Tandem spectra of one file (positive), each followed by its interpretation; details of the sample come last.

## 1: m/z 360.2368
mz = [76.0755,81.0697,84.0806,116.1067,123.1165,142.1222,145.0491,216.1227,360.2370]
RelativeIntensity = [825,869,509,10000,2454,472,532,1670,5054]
ion = ["C3H10NO+","C6H9+","C5H10N+","C6H14NO+","C9H15+","C8H16NO+","C6H9O4+","C10H18NO4+ (loss of C8H16O2)","C18H34NO6+ (precursor)"]
Interpretation: Ion C18H34NO6+, likely [M+H]+ of C18H33NO6; structure open. Observed at 131 s.

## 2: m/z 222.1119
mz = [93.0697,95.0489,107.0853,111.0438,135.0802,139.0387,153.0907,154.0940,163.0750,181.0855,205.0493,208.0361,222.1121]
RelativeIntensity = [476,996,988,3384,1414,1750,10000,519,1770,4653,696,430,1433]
ion = ["C7H9+ (loss of C5H7NO3)","C6H7O+ (loss of C6H9NO2)","C8H11+ (loss of C4H5NO3)","C6H7O2+ (loss of C6H9NO)","C9H11O+ (loss of C3H5NO2)","C7H7O3+ (loss of C5H9N)","C9H13O2+ (loss of C3H3NO)","","C10H11O2+ (loss of C2H5NO)","C10H13O3+ (loss of C2H3N)","","","C12H16NO3+ (precursor)"]
Interpretation: Composition C12H16NO3+; not identified further. Observed at 184 s.

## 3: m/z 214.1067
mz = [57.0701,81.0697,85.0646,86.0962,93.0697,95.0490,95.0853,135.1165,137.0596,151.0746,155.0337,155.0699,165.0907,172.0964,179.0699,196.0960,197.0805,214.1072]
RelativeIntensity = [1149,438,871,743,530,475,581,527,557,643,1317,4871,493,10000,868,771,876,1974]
ion = ["C4H9+ (loss of C6H7NO4)","C6H9+ (loss of C4H7NO4)","C5H9O+ (loss of C5H7NO3)","C5H12N+ (loss of C5H4O4)","C7H9+ (loss of C3H7NO4)","C6H7O+ (loss of C4H9NO3)","C7H11+ (loss of C3H5NO4)","","C8H9O2+ (loss of C2H7NO2)","C9H11O2+ (loss of CH5NO2)","C7H7O4+ (loss of C3H9N)","C8H11O3+ (loss of C2H5NO)","","C8H14NO3+ (loss of C2H2O)","C10H11O3+ (loss of H2O + NH3)","C10H14NO3+ (loss of H2O)","C10H13O4+ (loss of NH3)","C10H16NO4+ (precursor)"]
Interpretation: Composition C10H16NO4+; not identified further. Observed at 208 s.

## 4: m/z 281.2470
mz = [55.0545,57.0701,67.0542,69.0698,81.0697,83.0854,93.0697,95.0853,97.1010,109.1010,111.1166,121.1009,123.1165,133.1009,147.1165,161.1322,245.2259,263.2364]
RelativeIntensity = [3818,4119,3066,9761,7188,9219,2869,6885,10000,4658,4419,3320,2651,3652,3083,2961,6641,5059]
ion = ["C4H7+","C4H9+","C5H7+","C5H9+","C6H9+","C6H11+ (loss of C12H22O2)","C7H9+ (loss of C11H24O2)","C7H11+ (loss of C11H22O2)","C7H13+ (loss of C11H20O2)","C8H13+ (loss of C10H20O2)","C8H15+ (loss of C10H18O2)","","C9H15+ (loss of C9H18O2)","C10H13+ (loss of C8H20O2)","C11H15+ (loss of C7H18O2)","","C18H29+ (loss of 2 H2O)","C18H31O+ (loss of H2O)"]
Interpretation: Composition C18H33O2+; not identified further. Likely class: Fatty Acyls. Observed at 54 s.

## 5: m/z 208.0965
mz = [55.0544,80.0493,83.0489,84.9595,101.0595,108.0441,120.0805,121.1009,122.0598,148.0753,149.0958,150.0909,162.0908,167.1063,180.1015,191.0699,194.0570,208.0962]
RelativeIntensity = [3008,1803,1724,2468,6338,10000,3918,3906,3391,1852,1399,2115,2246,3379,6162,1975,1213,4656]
ion = ["C4H7+ (loss of C7H7NO3)","C5H6N+ (loss of C6H8O3)","C5H7O+ (loss of C6H7NO2)","","C5H9O2+ (loss of C6H5NO)","C6H6NO+ (loss of C5H8O2)","C8H10N+ (loss of C3H4O3)","","C7H8NO+ (loss of C4H6O2)","C9H10NO+ (loss of C2H4O2)","C10H13O+ (loss of CHNO2)","C9H12NO+ (loss of C2H2O2)","C10H12NO+ (loss of CH2O2)","","C10H14NO2+ (loss of CO)","C11H11O3+ (loss of NH3)","","C11H14NO3+ (precursor)"]
Interpretation: Composition C11H14NO3+; not identified further. Observed at 234 s.
Possible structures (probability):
  0.06 5-[2-formyl-5-(hydroxymethyl)pyrrol-1-yl]pentanoic acid, O=Cc1ccc(CO)n1CCCCC(=O)O as [M+H-H2O]+ (in silico)
  0.06 CC(C)C1C(=O)OCc2ccc(C=O)n21 as [M+H]+
  0.03 CC(CC(=O)O)Cn1c(C=O)ccc1CO as [M+H-H2O]+ (in silico)
  0.85 other

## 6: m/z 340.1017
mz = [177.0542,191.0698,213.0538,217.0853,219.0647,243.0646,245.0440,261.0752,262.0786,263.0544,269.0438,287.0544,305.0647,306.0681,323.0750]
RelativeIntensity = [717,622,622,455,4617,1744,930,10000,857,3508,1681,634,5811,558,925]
ion = ["C10H9O3+ (loss of C5H9NO5)","C11H11O3+ (loss of C4H7NO5)","C13H9O3+ (loss of C2H9NO5)","C13H13O3+ (loss of C2H5NO5)","C12H11O4+ (loss of C3H7NO4)","C14H11O4+ (loss of CH7NO4)","C13H9O5+ (loss of C2H9NO3)","C14H13O5+ (loss of CH5NO3)","","C13H11O6+ (loss of C2H7NO2)","C15H9O5+ (loss of H9NO3)","C15H11O6+ (loss of 2 H2O + NH3)","C15H13O7+ (loss of H2O + NH3)","","C15H15O8+ (loss of NH3)"]
Interpretation: Composition C15H18NO8+; not identified further. Observed at 214 s.

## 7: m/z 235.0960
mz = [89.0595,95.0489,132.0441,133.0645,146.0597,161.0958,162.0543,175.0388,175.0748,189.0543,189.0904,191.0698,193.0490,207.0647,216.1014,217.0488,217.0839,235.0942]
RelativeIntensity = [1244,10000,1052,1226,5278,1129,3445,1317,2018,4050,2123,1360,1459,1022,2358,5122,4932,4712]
ion = ["C4H9O2+ (loss of C9H6O2)","C6H7O+ (loss of C7H8O3)","","C9H9O+ (loss of C4H6O3)","","C11H13O+ (loss of C2H2O3)","","C10H7O3+ (loss of C3H8O)","C11H11O2+ (loss of C2H4O2)","C11H9O3+ (loss of C2H6O)","C12H13O2+ (loss of CH2O2)","C11H11O3+ (loss of C2H4O)","C10H9O4+ (loss of C3H6)","C11H11O4+ (loss of C2H4)","","","","C13H15O4+ (precursor)"]
Interpretation: Ion C13H15O4+, likely [M+H]+ of C13H14O4; structure open. Observed at 138 s.

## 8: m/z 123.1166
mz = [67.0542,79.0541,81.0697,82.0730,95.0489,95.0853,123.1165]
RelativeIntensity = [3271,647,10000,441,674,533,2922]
ion = ["C5H7+ (loss of C4H8)","C6H7+ (loss of C3H8)","C6H9+ (loss of C3H6)","","","C7H11+ (loss of C2H4)","C9H15+ (precursor)"]
Interpretation: Composition C9H15+; not identified further. Observed at 158 s.

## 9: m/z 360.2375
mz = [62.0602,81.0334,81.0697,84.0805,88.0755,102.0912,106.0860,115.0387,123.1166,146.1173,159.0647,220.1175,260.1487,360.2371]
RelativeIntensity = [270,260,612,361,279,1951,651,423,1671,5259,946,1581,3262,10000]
ion = ["C2H8NO+","C5H5O+","C6H9+","C5H10N+","C4H10NO+","C5H12NO+","C4H12NO2+","C5H7O3+","C9H15+","C7H16NO2+","C7H11O4+","C9H18NO5+ (loss of C9H16O)","C12H22NO5+ (loss of C6H12O)","C18H34NO6+ (precursor)"]
Interpretation: Ion C18H34NO6+, likely [M+H]+ of C18H33NO6; structure open. Observed at 158 s.
Possible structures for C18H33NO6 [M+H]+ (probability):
  0.13 COC(=O)CCC(=O)OCCOCCN1C(C)(C)CC(O)CC1(C)C (in silico)
  0.07 COC(=O)CCC(=O)OC1CC(C)(C)N(OCC(C)(C)O)C(C)(C)C1
  0.80 other

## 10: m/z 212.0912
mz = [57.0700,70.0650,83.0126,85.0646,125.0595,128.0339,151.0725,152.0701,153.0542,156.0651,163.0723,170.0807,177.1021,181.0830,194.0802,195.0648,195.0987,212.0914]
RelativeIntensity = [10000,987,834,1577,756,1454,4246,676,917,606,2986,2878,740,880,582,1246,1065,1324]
ion = ["C4H9+ (loss of C6H5NO4)","C4H8N+ (loss of C6H6O4)","C4H3O2+ (loss of C6H11NO2)","C5H9O+ (loss of C5H5NO3)","C7H9O2+ (loss of C3H5NO2)","C5H6NO3+ (loss of C5H8O)","","C8H10NO2+ (loss of C2H4O2)","C8H9O3+ (loss of C2H5NO)","C7H10NO3+ (loss of C3H4O)","","C8H12NO3+ (loss of C2H2O)","","","C10H12NO3+ (loss of H2O)","C10H11O4+ (loss of NH3)","","C10H14NO4+ (precursor)"]
Interpretation: Composition C10H14NO4+; not identified further. Observed at 52 s.

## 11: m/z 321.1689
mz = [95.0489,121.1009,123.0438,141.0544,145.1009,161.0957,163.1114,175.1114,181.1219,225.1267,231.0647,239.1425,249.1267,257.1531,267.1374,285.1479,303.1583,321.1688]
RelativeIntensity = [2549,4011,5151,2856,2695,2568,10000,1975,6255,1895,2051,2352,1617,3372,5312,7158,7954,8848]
ion = ["C6H7O+","","C7H7O2+ (loss of C11H18O3)","C7H9O3+ (loss of C11H16O2)","C11H13+ (loss of C7H12O5)","C11H13O+ (loss of C7H12O4)","C11H15O+ (loss of C7H10O4)","C12H15O+ (loss of C6H10O4)","C11H17O2+ (loss of C7H8O3)","C16H17O+ (loss of C2H8O4)","","C17H19O+ (loss of CH6O4)","C18H17O+ (loss of H8O4)","C17H21O2+ (loss of CH2O2 + H2O)","C18H19O2+ (loss of 3 H2O)","C18H21O3+ (loss of 2 H2O)","C18H23O4+ (loss of H2O)","C18H25O5+ (precursor)"]
Interpretation: Ion C18H25O5+, likely [M+H]+ of C18H24O5; structure open. Observed at 232 s.
Possible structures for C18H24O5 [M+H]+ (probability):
  0.04 CC12CCC3C(CCC4(O)C(O)C(=O)C=CC34O)C1CCC2=O
  0.03 Tricycloalternarene L, CC(CCC(=O)O)C1=CCC2(C)OC3=C(CC12)C(=O)CCC3O
  0.03 Tricycloalternarene a, CC(CCC(=O)O)C1=CCC2(C)OC3=C(CC12)C(=O)C(O)CC3
  0.90 other

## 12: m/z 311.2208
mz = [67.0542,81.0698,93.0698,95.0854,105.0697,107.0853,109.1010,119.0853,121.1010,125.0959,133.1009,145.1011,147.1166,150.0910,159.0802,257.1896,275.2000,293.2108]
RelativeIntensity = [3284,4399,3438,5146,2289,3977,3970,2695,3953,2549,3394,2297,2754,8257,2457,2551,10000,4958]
ion = ["C5H7+","C6H9+","C7H9+","C7H11+","C8H9+","C8H11+","C8H13+","C9H11+ (loss of C9H20O4)","","C8H13O+ (loss of C10H18O3)","C10H13+ (loss of C8H18O4)","C11H13+ (loss of C7H18O4)","C11H15+ (loss of C7H16O4)","","C11H11O+ (loss of C7H20O3)","C18H25O+ (loss of 3 H2O)","C18H27O2+ (loss of 2 H2O)","C18H29O3+ (loss of H2O)"]
Interpretation: Composition C18H31O4+; not identified further. Observed at 238 s.

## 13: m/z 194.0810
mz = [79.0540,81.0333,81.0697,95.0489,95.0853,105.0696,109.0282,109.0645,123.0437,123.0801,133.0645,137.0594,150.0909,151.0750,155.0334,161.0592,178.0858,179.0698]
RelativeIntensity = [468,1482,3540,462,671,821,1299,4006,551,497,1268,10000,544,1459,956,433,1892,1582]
ion = ["C6H7+ (loss of C4H5NO3)","C5H5O+ (loss of C5H7NO2)","C6H9+ (loss of C4H3NO3)","C6H7O+ (loss of C4H5NO2)","C7H11+ (loss of C3HNO3)","C8H9+ (loss of C2H3NO3)","C6H5O2+ (loss of C4H7NO)","C7H9O+ (loss of C3H3NO2)","C7H7O2+ (loss of C3H5NO)","C8H11O+ (loss of C2HNO2)","C9H9O+ (loss of CH3NO2)","C8H9O2+ (loss of C2H3NO)","C9H12NO+ (loss of CO2)","C9H11O2+ (loss of HNCO)","","","",""]
Interpretation: Composition C10H12NO3+; not identified further. Observed at 125 s.

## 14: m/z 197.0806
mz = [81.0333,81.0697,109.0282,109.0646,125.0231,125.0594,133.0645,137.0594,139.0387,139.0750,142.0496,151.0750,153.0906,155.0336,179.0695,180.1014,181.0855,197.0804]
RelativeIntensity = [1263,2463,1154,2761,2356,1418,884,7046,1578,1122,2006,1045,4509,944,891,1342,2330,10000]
ion = ["C5H5O+ (loss of C5H8O3)","C6H9+ (loss of C4H4O4)","C6H5O2+ (loss of C4H8O2)","C7H9O+ (loss of C3H4O3)","C6H5O3+ (loss of C4H8O)","C7H9O2+ (loss of C3H4O2)","C9H9O+ (loss of CH2O2 + H2O)","C8H9O2+ (loss of C2H4O2)","C7H7O3+ (loss of C3H6O)","C8H11O2+ (loss of C2H2O2)","","C9H11O2+ (loss of CH2O2)","C9H13O2+ (loss of CO2)","C7H7O4+ (loss of C3H6)","C10H11O3+ (loss of H2O)","","","C10H13O4+ (precursor)"]
Interpretation: Ion C10H13O4+, likely [M+H]+ of C10H12O4; structure open. Observed at 56 s.

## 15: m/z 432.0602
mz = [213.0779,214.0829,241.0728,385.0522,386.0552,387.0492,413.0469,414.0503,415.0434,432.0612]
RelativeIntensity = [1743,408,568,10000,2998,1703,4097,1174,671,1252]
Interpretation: Unknown. Observed at 126 s.

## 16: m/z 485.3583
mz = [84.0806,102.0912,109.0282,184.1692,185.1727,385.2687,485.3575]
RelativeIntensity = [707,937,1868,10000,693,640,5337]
ion = ["C5H10N+","C5H12NO+","C6H5O2+","C11H22NO+","","C20H37N2O5+ (loss of C6H12O)","C26H49N2O6+ (precursor)"]
Interpretation: Ion C26H49N2O6+, likely [M+H]+ of C26H48N2O6; structure open. Observed at 42 s.
Possible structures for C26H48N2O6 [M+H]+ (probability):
  0.31 CC1(C)CC(OC(=O)CCC(=O)OC2CC(C)(C)N(CCO)C(C)(C)C2)CC(C)(C)N1CCO
  0.05 CC1(C)CC(O)CC(C)(C)N1CCOC(=O)CCC(=O)OCCN1C(C)(C)CC(O)CC1(C)C (in silico)
  0.04 CCON1C(C)(C)CC(OC(=O)CCC(=O)OC2CC(C)(C)N(OCC)C(C)(C)C2)CC1(C)C
  0.03 CC(O)N1C(C)(C)CC(OC(=O)CCC(=O)OC2CC(C)(C)N(C(C)O)C(C)(C)C2)CC1(C)C
  0.57 other

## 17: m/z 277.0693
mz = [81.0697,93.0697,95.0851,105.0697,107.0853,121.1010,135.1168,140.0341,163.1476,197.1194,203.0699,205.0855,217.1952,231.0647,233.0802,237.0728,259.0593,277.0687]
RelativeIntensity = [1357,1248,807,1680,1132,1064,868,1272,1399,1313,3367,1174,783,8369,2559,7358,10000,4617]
ion = ["C6H9+ (loss of C8H4O6)","C7H9+ (loss of C7H4O6)","","C8H9+ (loss of C6H4O6)","","","","","","","C12H11O3+ (loss of C2H2O3)","C12H13O3+ (loss of C2O3)","","C13H11O4+ (loss of CH2O2)","C13H13O4+ (loss of CO2)","","C14H11O5+ (loss of H2O)","C14H13O6+ (precursor)"]
Interpretation: Ion C14H13O6+, likely [M+H]+ of C14H12O6; structure open. Observed at 100 s.

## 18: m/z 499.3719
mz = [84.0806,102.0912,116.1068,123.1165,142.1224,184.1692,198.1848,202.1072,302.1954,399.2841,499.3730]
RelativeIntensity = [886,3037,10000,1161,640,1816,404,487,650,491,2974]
ion = ["C5H10N+","C5H12NO+","C6H14NO+","C9H15+","C8H16NO+","C11H22NO+","C12H24NO+","C9H16NO4+","C15H28NO5+ (loss of C12H23NO)","C21H39N2O5+ (loss of C6H12O)","C27H51N2O6+ (precursor)"]
Interpretation: Ion C27H51N2O6+, likely [M+H]+ of C27H50N2O6; structure open. Observed at 142 s.

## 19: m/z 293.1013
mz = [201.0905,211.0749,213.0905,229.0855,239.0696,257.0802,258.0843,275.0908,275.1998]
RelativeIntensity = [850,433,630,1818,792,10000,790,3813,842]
ion = ["C13H13O2+ (loss of C2H4O4)","C14H11O2+ (loss of CH6O4)","C14H13O2+ (loss of CH4O4)","C14H13O3+ (loss of CH2O2 + H2O)","C15H11O3+ (loss of 3 H2O)","C15H13O4+ (loss of 2 H2O)","","C15H15O5+ (loss of H2O)",""]
Interpretation: [M+H]+ of C15H16O6. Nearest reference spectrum Altenuene, COc1cc(O)c2c(c1)C1=CC(O)C(O)CC1(C)OC2=O; the fit is partial, so an isomer is as likely. Observed at 231 s.

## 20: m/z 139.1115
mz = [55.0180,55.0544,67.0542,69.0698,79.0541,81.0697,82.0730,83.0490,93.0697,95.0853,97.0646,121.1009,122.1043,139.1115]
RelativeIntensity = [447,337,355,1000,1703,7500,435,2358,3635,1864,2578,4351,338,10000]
ion = ["C3H3O+ (loss of C6H12)","C4H7+ (loss of C5H8O)","C5H7+ (loss of C4H8O)","C5H9+ (loss of C4H6O)","C6H7+ (loss of C3H8O)","C6H9+ (loss of C3H6O)","","C5H7O+ (loss of C4H8)","C7H9+ (loss of C2H6O)","C7H11+ (loss of C2H4O)","C6H9O+ (loss of C3H6)","","","C9H15O+ (precursor)"]
Interpretation: Composition C9H15O+; not identified further. Observed at 163 s.

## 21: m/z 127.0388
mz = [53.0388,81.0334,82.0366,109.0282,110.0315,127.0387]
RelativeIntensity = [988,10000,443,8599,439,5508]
ion = ["C4H5+ (loss of C2H2O3)","C5H5O+ (loss of CH2O2)","","C6H5O2+ (loss of H2O)","","C6H7O3+ (precursor)"]
Interpretation: Composition C6H7O3+; not identified further. Observed at 64 s.

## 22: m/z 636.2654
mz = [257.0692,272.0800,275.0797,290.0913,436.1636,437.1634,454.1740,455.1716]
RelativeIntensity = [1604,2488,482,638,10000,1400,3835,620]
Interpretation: No confident match or formula. Observed at 95 s.

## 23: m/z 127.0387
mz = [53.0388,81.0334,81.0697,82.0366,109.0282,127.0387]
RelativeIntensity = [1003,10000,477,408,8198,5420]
ion = ["C4H5+ (loss of C2H2O3)","C5H5O+ (loss of CH2O2)","","","C6H5O2+ (loss of H2O)","C6H7O3+ (precursor)"]
Interpretation: Composition C6H7O3+; not identified further. Observed at 95 s.

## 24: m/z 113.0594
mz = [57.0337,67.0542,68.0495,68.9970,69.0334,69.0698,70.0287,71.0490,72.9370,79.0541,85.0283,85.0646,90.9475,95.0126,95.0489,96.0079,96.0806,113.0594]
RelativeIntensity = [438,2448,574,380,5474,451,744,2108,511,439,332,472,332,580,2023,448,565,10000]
ion = ["C3H5O+ (loss of C3H4O)","C5H7+ (loss of CH2O2)","","C3HO2+ (loss of C3H8)","C4H5O+ (loss of C2H4O)","C5H9+ (loss of CO2)","","C4H7O+ (loss of C2H2O)","","","C4H5O2+ (loss of C2H4)","C5H9O+ (loss of CO)","","","C6H7O+ (loss of H2O)","","","C6H9O2+ (precursor)"]
Interpretation: Composition C6H9O2+; not identified further. Observed at 113 s.
Possible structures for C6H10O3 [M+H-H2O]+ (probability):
  0.14 (Hydroxyethyl)methacrylate, C=C(C)C(=O)OCCO
  0.86 other

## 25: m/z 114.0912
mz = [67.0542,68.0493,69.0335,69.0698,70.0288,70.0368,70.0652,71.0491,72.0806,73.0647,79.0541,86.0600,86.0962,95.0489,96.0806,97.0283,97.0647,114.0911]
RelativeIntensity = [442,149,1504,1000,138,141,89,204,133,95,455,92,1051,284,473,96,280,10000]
ion = ["C5H7+ (loss of CH5NO)","C4H6N+ (loss of C2H6O)","C4H5O+ (loss of C2H7N)","C5H9+ (loss of CH3NO)","C3H4NO+ (loss of C3H8)","","C4H8N+ (loss of C2H4O)","C4H7O+ (loss of C2H5N)","C4H10N+ (loss of C2H2O)","C4H9O+ (loss of C2H3N)","C6H7+ (loss of H2O + NH3)","C4H8NO+ (loss of C2H4)","C5H12N+ (loss of CO)","","C6H10N+ (loss of H2O)","","C6H9O+ (loss of NH3)","C6H12NO+ (precursor)"]
Interpretation: Composition C6H12NO+; not identified further. Observed at 190 s.

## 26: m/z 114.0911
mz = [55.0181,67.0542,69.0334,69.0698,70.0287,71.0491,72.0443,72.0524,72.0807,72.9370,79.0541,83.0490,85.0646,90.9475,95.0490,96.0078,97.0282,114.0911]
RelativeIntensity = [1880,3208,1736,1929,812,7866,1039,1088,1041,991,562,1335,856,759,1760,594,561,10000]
ion = ["C3H3O+ (loss of C3H9N)","C5H7+ (loss of CH5NO)","C4H5O+ (loss of C2H7N)","C5H9+ (loss of CH3NO)","C3H4NO+ (loss of C3H8)","C4H7O+ (loss of C2H5N)","C3H6NO+ (loss of C3H6)","","C4H10N+ (loss of C2H2O)","","C6H7+ (loss of H2O + NH3)","C5H7O+ (loss of CH5N)","C5H9O+ (loss of CH3N)","","","","","C6H12NO+ (precursor)"]
Interpretation: Composition C6H12NO+; not identified further. Observed at 24 s.
Possible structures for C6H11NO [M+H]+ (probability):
  0.33 Caprolactam, OC1=NCCCCC1
  0.67 other

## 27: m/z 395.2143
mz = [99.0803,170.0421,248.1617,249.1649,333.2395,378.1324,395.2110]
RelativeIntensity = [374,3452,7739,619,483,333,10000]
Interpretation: Unknown. Observed at 232 s.

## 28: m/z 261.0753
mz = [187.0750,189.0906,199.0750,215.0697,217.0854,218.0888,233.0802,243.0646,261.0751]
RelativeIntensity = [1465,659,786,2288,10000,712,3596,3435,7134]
ion = ["C12H11O2+ (loss of C2H2O3)","C12H13O2+ (loss of C2O3)","C13H11O2+ (loss of CH2O3)","C13H11O3+ (loss of CH2O2)","C13H13O3+ (loss of CO2)","","C13H13O4+ (loss of CO)","C14H11O4+ (loss of H2O)","C14H13O5+ (precursor)"]
Interpretation: Composition C14H13O5+; not identified further. Observed at 209 s.

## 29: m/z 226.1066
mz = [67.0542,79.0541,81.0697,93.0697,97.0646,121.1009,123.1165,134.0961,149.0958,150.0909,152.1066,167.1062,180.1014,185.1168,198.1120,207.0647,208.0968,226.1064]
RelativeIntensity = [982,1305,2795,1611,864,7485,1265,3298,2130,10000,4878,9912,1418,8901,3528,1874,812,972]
ion = ["C5H7+ (loss of C6H9NO4)","C6H7+ (loss of C5H9NO4)","C6H9+ (loss of C5H7NO4)","C7H9+ (loss of C4H7NO4)","C6H9O+ (loss of C5H7NO3)","","C9H15+ (loss of C2HNO4)","C9H12N+ (loss of C2H4O4)","C10H13O+ (loss of CH3NO3)","C9H12NO+ (loss of C2H4O3)","C9H14NO+ (loss of C2H2O3)","C10H15O2+ (loss of CHNO2)","C10H14NO2+ (loss of CH2O2)","","C10H16NO3+ (loss of CO)","","C11H14NO3+ (loss of H2O)","C11H16NO4+ (precursor)"]
Interpretation: Composition C11H16NO4+; not identified further. Observed at 189 s.

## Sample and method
Sample origin: Alternaria
MS platform: Q Exactive
Preparation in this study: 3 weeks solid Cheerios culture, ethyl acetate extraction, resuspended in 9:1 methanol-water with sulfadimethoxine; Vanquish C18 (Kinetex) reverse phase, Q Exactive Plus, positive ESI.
Material: fungal culture extract
Extract: ethyl acetate
Method: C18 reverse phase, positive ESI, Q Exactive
Time: 3 weeks
Data set: Chemical and Genetic Fungal Diversity
Repository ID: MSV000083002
